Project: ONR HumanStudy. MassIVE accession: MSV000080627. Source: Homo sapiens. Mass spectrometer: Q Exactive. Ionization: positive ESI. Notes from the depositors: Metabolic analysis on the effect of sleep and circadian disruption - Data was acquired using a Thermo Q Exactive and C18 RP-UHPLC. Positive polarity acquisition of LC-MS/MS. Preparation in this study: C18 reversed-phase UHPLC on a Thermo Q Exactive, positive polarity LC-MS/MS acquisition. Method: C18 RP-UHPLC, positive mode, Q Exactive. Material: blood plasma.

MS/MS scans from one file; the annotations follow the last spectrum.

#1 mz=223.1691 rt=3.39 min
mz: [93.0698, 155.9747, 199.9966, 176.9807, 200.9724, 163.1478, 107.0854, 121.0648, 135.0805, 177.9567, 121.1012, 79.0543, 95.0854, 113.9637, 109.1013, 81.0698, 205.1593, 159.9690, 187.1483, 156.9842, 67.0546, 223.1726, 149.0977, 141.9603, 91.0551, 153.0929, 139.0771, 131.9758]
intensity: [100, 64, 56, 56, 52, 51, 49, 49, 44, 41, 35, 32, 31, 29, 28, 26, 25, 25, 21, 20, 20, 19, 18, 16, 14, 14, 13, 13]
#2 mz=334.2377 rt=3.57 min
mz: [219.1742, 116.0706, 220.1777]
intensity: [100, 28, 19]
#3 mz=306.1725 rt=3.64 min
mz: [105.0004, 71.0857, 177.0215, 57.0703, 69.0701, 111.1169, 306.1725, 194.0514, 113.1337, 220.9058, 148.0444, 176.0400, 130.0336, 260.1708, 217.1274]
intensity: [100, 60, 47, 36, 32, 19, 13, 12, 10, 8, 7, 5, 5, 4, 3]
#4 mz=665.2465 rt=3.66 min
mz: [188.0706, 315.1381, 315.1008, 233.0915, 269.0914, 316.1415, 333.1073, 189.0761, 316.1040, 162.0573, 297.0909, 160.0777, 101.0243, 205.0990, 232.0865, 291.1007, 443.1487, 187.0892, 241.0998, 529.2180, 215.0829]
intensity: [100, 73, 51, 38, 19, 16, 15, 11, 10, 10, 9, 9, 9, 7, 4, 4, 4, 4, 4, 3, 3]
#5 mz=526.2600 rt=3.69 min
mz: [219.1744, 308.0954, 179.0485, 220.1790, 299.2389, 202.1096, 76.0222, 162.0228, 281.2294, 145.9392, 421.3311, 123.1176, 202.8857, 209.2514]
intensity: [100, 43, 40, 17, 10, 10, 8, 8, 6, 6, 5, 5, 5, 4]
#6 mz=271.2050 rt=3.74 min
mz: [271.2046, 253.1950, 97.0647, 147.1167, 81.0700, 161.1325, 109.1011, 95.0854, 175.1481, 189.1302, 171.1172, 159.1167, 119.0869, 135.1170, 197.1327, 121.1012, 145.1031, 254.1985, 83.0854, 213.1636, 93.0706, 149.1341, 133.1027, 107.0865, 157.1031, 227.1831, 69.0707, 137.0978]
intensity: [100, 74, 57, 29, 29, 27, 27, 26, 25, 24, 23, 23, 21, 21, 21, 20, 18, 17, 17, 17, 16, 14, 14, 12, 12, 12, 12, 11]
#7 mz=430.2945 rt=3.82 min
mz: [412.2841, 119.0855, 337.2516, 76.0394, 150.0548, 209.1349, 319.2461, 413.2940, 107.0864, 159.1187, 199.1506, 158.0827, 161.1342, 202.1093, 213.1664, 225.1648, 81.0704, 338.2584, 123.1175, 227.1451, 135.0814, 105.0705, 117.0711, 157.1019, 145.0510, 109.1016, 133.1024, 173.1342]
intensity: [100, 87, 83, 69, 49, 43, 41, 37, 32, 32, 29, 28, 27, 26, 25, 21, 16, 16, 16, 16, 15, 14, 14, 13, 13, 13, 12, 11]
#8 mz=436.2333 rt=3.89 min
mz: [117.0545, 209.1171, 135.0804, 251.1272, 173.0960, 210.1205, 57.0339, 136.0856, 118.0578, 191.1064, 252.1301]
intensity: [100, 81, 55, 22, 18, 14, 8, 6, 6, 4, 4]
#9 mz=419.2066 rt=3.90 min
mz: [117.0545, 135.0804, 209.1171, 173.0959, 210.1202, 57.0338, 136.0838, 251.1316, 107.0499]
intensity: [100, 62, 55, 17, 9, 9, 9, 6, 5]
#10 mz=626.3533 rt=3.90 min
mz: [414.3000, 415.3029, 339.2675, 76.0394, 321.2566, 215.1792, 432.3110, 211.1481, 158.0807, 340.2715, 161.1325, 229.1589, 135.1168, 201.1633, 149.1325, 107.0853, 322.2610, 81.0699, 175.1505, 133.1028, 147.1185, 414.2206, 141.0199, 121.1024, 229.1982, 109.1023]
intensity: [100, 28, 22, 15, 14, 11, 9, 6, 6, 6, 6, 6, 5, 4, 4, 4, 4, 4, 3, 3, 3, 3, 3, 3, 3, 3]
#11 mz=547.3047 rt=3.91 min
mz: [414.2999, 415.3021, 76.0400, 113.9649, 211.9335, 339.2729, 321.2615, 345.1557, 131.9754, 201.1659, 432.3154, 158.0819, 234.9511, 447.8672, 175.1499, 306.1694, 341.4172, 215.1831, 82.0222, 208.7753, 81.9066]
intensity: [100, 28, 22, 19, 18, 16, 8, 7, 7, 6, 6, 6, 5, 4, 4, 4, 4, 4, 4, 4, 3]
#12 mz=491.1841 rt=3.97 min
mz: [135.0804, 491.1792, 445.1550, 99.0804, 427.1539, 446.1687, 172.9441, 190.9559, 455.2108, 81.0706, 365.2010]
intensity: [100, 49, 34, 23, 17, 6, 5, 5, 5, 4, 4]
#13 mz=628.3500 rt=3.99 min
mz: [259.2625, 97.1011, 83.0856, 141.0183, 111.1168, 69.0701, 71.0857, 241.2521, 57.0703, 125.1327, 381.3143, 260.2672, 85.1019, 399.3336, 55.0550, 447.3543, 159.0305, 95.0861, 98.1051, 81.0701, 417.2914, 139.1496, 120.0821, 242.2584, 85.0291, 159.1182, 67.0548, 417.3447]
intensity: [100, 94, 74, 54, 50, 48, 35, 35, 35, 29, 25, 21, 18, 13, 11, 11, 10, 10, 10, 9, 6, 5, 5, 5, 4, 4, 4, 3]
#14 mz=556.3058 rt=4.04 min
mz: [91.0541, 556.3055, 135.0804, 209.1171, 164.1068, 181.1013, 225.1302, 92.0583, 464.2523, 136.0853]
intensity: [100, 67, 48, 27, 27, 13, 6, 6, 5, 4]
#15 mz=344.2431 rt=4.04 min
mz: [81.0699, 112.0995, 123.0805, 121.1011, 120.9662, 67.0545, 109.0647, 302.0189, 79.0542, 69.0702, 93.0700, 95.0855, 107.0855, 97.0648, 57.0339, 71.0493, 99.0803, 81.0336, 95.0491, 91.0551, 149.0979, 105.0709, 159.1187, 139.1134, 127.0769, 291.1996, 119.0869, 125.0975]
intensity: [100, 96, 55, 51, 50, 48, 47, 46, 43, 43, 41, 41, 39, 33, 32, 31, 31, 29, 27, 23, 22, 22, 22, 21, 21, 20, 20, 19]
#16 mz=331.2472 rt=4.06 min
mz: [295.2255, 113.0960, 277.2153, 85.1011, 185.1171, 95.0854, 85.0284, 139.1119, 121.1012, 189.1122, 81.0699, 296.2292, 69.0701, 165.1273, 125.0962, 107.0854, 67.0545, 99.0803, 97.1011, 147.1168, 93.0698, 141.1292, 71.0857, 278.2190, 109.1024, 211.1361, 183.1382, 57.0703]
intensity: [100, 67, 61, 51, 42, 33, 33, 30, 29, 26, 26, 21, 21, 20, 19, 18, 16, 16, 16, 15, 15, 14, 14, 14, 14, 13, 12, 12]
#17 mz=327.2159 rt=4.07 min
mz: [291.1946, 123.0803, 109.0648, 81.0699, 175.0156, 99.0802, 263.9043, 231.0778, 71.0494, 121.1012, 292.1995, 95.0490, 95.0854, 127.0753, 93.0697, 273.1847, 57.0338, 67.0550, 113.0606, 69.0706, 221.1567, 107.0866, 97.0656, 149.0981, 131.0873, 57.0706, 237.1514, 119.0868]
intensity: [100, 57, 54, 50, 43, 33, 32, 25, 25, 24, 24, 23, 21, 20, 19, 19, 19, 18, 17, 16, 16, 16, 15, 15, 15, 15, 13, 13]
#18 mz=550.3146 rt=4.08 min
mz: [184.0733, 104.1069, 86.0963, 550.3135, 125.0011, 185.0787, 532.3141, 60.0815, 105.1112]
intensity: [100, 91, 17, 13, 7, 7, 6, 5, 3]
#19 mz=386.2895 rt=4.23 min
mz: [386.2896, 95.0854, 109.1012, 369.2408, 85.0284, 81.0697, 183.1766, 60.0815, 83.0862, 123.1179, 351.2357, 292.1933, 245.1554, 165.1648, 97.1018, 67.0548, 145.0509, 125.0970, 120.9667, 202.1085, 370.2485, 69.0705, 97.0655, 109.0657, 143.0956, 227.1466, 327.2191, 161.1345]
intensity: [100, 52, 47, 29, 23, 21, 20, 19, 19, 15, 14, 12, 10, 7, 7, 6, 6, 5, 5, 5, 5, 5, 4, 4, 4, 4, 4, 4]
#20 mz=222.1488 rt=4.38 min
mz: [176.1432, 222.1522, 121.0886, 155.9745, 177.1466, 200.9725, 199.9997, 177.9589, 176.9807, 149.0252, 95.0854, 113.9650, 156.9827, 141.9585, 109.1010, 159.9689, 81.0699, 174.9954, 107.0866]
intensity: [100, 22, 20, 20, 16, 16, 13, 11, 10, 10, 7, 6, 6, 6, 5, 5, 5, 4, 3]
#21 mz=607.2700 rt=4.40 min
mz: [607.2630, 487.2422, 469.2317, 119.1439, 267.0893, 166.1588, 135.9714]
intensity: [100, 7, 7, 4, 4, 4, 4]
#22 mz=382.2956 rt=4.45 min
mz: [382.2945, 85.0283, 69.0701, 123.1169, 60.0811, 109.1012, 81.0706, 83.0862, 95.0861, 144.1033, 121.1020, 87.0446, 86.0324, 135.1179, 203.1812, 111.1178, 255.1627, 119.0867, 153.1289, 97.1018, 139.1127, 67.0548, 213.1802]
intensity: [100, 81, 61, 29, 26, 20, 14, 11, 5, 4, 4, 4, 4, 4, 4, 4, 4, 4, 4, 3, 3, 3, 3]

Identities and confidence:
1 (223.1691): Ion formula C14H23O2+; adduct and structure open. Estimated probability 0.97.
Peak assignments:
67.0546 C5H7+
79.0543 C6H7+
81.0698 C6H9+
91.0551 C7H7+
93.0698 C7H9+
95.0854 C7H11+
107.0854 C8H11+
109.1013 C8H13+
121.0648 C8H9O+
121.1012 C9H13+
135.0805 C9H11O+
163.1478 C12H19+
187.1483 C14H19+
205.1593 C14H21O+
2 (334.2377): C20H32NO3+; most likely C20H31NO3 as [M+H]+. No structure assigned. Likely class: Carboxylic acids and derivatives.
Peak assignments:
116.0706 C5H10NO2+
219.1742 C15H23O+
Structure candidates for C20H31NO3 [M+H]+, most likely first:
CC(C)(C)c1cc(CN2CCCC2C(=O)O)cc(C(C)(C)C)c1O (in silico), p=22%
something else, p=78%
3 (306.1725): Ion formula C14H28NO4S+; adduct and structure open. Likely class: Carboxylic acids and derivatives.
Peak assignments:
57.0703 C4H9+
69.0701 C5H9+
71.0857 C5H11+
105.0004 C3H5O2S+
111.1169 C8H15+
177.0215 C6H9O4S+
306.1725 precursor
4 (665.2465): No annotation.
5 (526.2600): C25H40N3O7S+; most likely C25H39N3O7S as [M+H]+. No structure assigned. Likely class: Carboxylic acids and derivatives. Estimated probability 0.93.
Peak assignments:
76.0222 C2H6NS+
123.1176 C9H15+
162.0228 C5H8NO3S+
202.1096 C12H14N2O+•
219.1744 C15H23O+
281.2294 C18H33S+
308.0954 C15H18NO4S+
Structure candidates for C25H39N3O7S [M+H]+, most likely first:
CC(C)(C)c1cc(CSCC(NC(=O)CCC(N)C(=O)O)C(=O)NCC(=O)O)cc(C(C)(C)C)c1O, p=30%
something else, p=70%
6 (271.2050): Ion formula C19H27O+; adduct and structure open. Likely class: Steroids and steroid derivatives. Estimated probability 1.00.
Peak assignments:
69.0707 C5H9+
81.0700 C6H9+
83.0854 C6H11+
93.0706 C7H9+
95.0854 C7H11+
97.0647 C6H9O+
109.1011 C8H13+
121.1012 C9H13+
135.1170 C10H15+
147.1167 C11H15+
159.1167 C12H15+
161.1325 C12H17+
171.1172 C13H15+
175.1481 C13H19+
197.1327 C15H17+
213.1636 C16H21+
253.1950 C19H25+
271.2046 precursor
Structure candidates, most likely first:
Dehydroepiandrosterone, CC12CCC3C(CC=C4CC(O)CCC43C)C1CCC2=O as [M+H-H2O]+, p=30%
CC12CCCC=C1CCC1C2=CCC2(C)C(=O)CCC12 as [M+H]+, p=7%
CC12CCC3C(C(O)C=C4CCCCC43C)C1CCC2=O as [M+H-H2O]+, p=5%
CC12CCC3C(CC=C4CCCC(O)C43C)C1CCC2=O as [M+H-H2O]+, p=4%
CC12CCC3C(CC=C4CCC(O)CC43C)C1CCC2=O as [M+H-H2O]+, p=3%
something else, p=51%
7 (430.2945): Ion formula C26H40NO4+; adduct and structure open. Likely class: Steroids and steroid derivatives.
Peak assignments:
76.0394 C2H6NO2+
81.0704 C6H9+
105.0705 C8H9+
107.0864 C8H11+
109.1016 C8H13+
119.0855 C9H11+
123.1175 C9H15+
150.0548 C8H8NO2+
157.1019 C12H13+
225.1648 C17H21+
337.2516 C24H33O+
338.2584 C24H34O+•
412.2841 C26H38NO3+
413.2940 C26H39NO3+•
8 (436.2333): C23H34NO7+; most likely C23H30O7 as [M+NH4]+. No structure assigned. Likely class: Benzene and substituted derivatives. Estimated probability 0.99.
Peak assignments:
57.0339 C3H5O+
117.0545 C5H9O3+
135.0804 C9H11O+
173.0960 C12H13O+
191.1064 C12H15O2+
209.1171 C12H17O3+
251.1272 C14H19O4+
Structure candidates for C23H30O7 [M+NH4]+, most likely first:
CC(=O)OCC(O)COc1ccc(C(C)(C)c2ccc(OCC(O)CO)cc2)cc1 (in silico), p=20%
CC(=O)OC(CO)COc1ccc(C(C)(C)c2ccc(OCC(O)CO)cc2)cc1 (in silico), p=4%
something else, p=76%
9 (419.2066): C23H31O7+; most likely C23H30O7 as [M+H]+. No structure assigned. Likely class: Benzene and substituted derivatives. Estimated probability 0.98.
Peak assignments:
57.0338 C3H5O+
107.0499 C7H7O+
117.0545 C5H9O3+
135.0804 C9H11O+
173.0959 C12H13O+
209.1171 C12H17O3+
Structure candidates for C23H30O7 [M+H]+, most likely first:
CC(=O)OCC(O)COc1ccc(C(C)(C)c2ccc(OCC(O)CO)cc2)cc1 (in silico), p=14%
CC(=O)OC(CO)COc1ccc(C(C)(C)c2ccc(OCC(O)CO)cc2)cc1 (in silico), p=5%
something else, p=81%
10 (626.3533): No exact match. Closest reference: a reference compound, CC(CCC(=O)O)C1CCC2C3CCC4CC(OC5OC(C(=O)O)C(O)C(O)C5O)CCC4(C)C3CC(O)C12C ([M+H]+ 569.3320), shifted by +57.0215 (+C2H3NO). Likely C32H51NO11, observed as [M+H]+. Treat the relationship as a lead only.
Peak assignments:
107.0853 C8H11+
135.1168 C10H15+
149.1325 C11H17+
161.1325 C12H17+
201.1633 C15H21+
211.1481 C16H19+
215.1792 C16H23+
229.1589 C16H21O+
321.2566 C24H33+
339.2675 C24H35O+
414.3000 C26H40NO3+
11 (547.3047): C26H47N2O8S+; most likely C26H43NO8S as [M+NH4]+. No structure assigned. Likely class: Steroids and steroid derivatives. Estimated probability 0.96.
Peak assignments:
76.0400 C2H6NO2+
113.9649 C3NO2S+
131.9754 C3H2NO3S+
158.0819 C7H12NO3+
201.1659 C12H25S+
306.1694 C17H24NO4+
339.2729 C21H39OS+
432.3154 C23H46NO4S+
Structure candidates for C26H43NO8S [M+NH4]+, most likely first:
CC(CCC(=O)NCC(=O)O)C1CCC2C3C(O)CC4CC(OS(=O)(=O)O)CCC4(C)C3CCC12C, p=13%
glycochenodeoxycholic acid 7-sulfate, CC(CCC(=O)NCC(=O)O)C1CCC2C3C(OS(=O)(=O)O)CC4CC(O)CCC4(C)C3CCC12C, p=7%
glycodeoxycholic acid 3-sulfate, CC(CCC(=O)NCC(=O)O)C1CCC2C3CCC4CC(OS(=O)(=O)O)CCC4(C)C3CC(O)C12C, p=4%
something else, p=76%
12 (491.1841): Unassigned.
13 (628.3500): C28H54NO14+; most likely C28H50O14 as [M+NH4]+. No structure assigned. Likely class: Fatty Acyls.
Peak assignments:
55.0550 C4H7+
57.0703 C4H9+
69.0701 C5H9+
71.0857 C5H11+
81.0701 C6H9+
83.0856 C6H11+
85.0291 C4H5O2+
85.1019 C6H13+
95.0861 C7H11+
97.1011 C7H13+
111.1168 C8H15+
125.1327 C9H17+
141.0183 C6H5O4+
159.0305 C9H5NO2+•
241.2521 C16H33O+
259.2625 C16H35O2+
381.3143 C27H41O+
14 (556.3058): C35H42NO5+; most likely C35H41NO5 as [M+H]+. No structure assigned. Likely class: Benzene and substituted derivatives.
Peak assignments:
91.0541 C7H7+
135.0804 C9H11O+
164.1068 C10H14NO+
181.1013 C14H13+
209.1171 C12H17O3+
556.3055 precursor
Structure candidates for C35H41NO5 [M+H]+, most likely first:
CC(C)(c1ccc(OCC(O)CO)cc1)c1ccc(OCC(O)CN(Cc2ccccc2)Cc2ccccc2)cc1 (in silico), p=11%
CC(C)(c1ccc(OCC(O)CNCc2ccccc2)cc1)c1ccc(OCC(O)COCc2ccccc2)cc1 (in silico), p=10%
something else, p=79%
15 (344.2431): C18H34NO5+; most likely C18H30O5 as [M+NH4]+. No structure assigned.
Peak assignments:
57.0339 C3H5O+
67.0545 C5H7+
69.0702 C5H9+
71.0493 C4H7O+
79.0542 C6H7+
81.0336 C5H5O+
81.0699 C6H9+
91.0551 C7H7+
93.0700 C7H9+
95.0491 C6H7O+
95.0855 C7H11+
97.0648 C6H9O+
99.0803 C6H11O+
107.0855 C8H11+
109.0647 C7H9O+
121.1011 C9H13+
123.0805 C8H11O+
Structure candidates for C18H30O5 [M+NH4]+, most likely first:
CCC1OC1CC1OC1CC1OC1CCCCCCCC(=O)O, p=10%
something else, p=90%
16 (331.2472): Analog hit: FA 18:1;O2 | [M+H]+ | delta +15.9949 | +O. Ion C18H35O5+, neutral C18H34O5. The scaffold is a hypothesis.
Peak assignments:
57.0703 C4H9+
67.0545 C5H7+
69.0701 C5H9+
71.0857 C5H11+
81.0699 C6H9+
85.1011 C6H13+
93.0698 C7H9+
95.0854 C7H11+
97.1011 C7H13+
99.0803 C6H11O+
107.0854 C8H11+
113.0960 C7H13O+
121.1012 C9H13+
125.0962 C8H13O+
139.1119 C9H15O+
147.1168 C11H15+
165.1273 C11H17O+
183.1382 C11H19O2+
277.2153 C18H29O2+
295.2255 C18H31O3+
17 (327.2159): Ion formula C18H31O5+; adduct and structure open.
Peak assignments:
57.0338 C3H5O+
57.0706 C4H9+
67.0550 C5H7+
69.0706 C5H9+
71.0494 C4H7O+
81.0699 C6H9+
93.0697 C7H9+
95.0490 C6H7O+
95.0854 C7H11+
97.0656 C6H9O+
99.0802 C6H11O+
109.0648 C7H9O+
113.0606 C6H9O2+
121.1012 C9H13+
123.0803 C8H11O+
127.0753 C7H11O2+
273.1847 C18H25O2+
291.1946 C18H27O3+
18 (550.3146): Ion formula C26H49NO9P+; adduct and structure open. Likely class: Glycerophospholipids.
Peak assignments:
60.0815 C3H10N+
86.0963 C5H12N+
104.1069 C5H14NO+
184.0733 C5H15NO4P+
550.3135 precursor
19 (386.2895): Lipid: CAR 14:1;O (C21H39NO5, [M+H]+).
Peak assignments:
60.0815 C3H10N+
67.0548 C5H7+
69.0705 C5H9+
81.0697 C6H9+
83.0862 C6H11+
85.0284 C4H5O2+
95.0854 C7H11+
97.0655 C6H9O+
97.1018 C7H13+
109.0657 C7H9O+
109.1012 C8H13+
125.0970 C8H13O+
202.1085 C9H16NO4+
386.2896 precursor
20 (222.1488): Ion formula C13H20NO2+; adduct and structure open. Likely class: Carboxylic acids and derivatives.
Peak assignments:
81.0699 C6H9+
95.0854 C7H11+
109.1010 C8H13+
121.0886 C8H11N+•
176.1432 C12H18N+
21 (607.2700): No confident match or formula.
22 (382.2956): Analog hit: CAR 18:2 | [M+H]+ | delta -42.0470 | -C3H6. So [M+H]+ of C22H39NO4. Likely change: C3H6 fewer (shorter chain). The link is tentative.
Peak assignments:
60.0811 C3H10N+
67.0548 C5H7+
69.0701 C5H9+
81.0706 C6H9+
83.0862 C6H11+
85.0283 C4H5O2+
95.0861 C7H11+
97.1018 C7H13+
109.1012 C8H13+
121.1020 C9H13+
123.1169 C9H15+
382.2945 precursor
